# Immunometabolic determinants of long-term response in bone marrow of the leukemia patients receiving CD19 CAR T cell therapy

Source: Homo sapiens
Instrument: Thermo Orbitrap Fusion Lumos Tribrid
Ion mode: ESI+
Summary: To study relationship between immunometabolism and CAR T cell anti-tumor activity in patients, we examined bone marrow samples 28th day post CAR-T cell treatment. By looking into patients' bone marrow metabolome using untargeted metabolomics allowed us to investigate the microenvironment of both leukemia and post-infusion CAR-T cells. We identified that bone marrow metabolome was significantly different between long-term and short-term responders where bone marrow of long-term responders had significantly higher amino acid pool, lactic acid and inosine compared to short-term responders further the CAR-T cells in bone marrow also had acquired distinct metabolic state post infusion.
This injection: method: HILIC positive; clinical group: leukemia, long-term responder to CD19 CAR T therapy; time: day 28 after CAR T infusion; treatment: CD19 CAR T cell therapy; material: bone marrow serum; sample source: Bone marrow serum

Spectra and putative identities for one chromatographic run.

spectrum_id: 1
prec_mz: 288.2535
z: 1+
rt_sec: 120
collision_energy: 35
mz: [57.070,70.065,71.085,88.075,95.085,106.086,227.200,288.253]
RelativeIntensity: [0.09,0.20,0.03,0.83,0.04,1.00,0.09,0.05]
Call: [M+H]+, C16H33NO3, CCCCCCCCCCCC(=O)N(CCO)CCO, Lauryl diethanolamide [level 2] Branching and double-bond position are not determined by this spectrum. Compound class: Lipids and lipid-like molecules > Fatty Acyls.
Peak assignments: 288.253 C16H34NO3+ precursor; 227.200 C14H27O2+ (loss of C2H7NO); 106.086 C4H12NO2+; 95.085 C7H11+; 88.075 C4H10NO+; 71.085 C5H11+; 70.065 C4H8N+; 57.070 C4H9+

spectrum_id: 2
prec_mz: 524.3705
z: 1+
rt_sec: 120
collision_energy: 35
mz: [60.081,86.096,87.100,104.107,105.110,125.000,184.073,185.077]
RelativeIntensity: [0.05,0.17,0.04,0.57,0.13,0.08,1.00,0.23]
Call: Fragments are those of a lysophosphatidylcholine. Mass fits LPC 18:0, C26H54NO7P, as [M+H]+.
Peak assignments: 184.073 C5H15NO4P+; 125.000 C2H6O4P+; 104.107 C5H14NO+; 86.096 C5H12N+; 60.081 C3H10N+

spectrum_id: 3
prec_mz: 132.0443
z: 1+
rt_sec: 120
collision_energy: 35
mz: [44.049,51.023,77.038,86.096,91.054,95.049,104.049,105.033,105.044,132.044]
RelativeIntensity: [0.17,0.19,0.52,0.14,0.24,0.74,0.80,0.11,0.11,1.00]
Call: The ion is C8H6NO+. May be an in-source fragment.
Peak assignments: 132.044 C8H6NO+ precursor; 105.033 C7H5O+ (loss of HCN); 104.049 C7H6N+ (loss of CO); 77.038 C6H5+ (loss of C2HNO); 51.023 C4H3+ (loss of C4H3NO)

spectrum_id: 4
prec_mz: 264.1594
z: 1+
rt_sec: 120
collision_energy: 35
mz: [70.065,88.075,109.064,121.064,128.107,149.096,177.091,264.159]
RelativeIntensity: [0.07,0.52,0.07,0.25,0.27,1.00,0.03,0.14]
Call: The ion is C15H22NO3+. Likely class: Organooxygen compounds.
Peak assignments: 264.159 C15H22NO3+ precursor; 149.096 C10H13O+; 128.107 C7H14NO+; 121.064 C8H9O+; 109.064 C7H9O+; 88.075 C4H10NO+; 70.065 C4H8N+

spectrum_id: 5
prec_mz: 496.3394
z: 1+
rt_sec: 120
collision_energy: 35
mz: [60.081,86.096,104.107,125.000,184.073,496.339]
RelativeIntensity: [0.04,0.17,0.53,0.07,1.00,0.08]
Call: Fragments are those of a lysophosphatidylcholine. Mass fits LPC 16:0, C24H50NO7P, as [M+H]+.
Peak assignments: 496.339 C24H51NO7P+ precursor; 184.073 C5H15NO4P+; 125.000 C2H6O4P+; 104.107 C5H14NO+; 86.096 C5H12N+; 60.081 C3H10N+
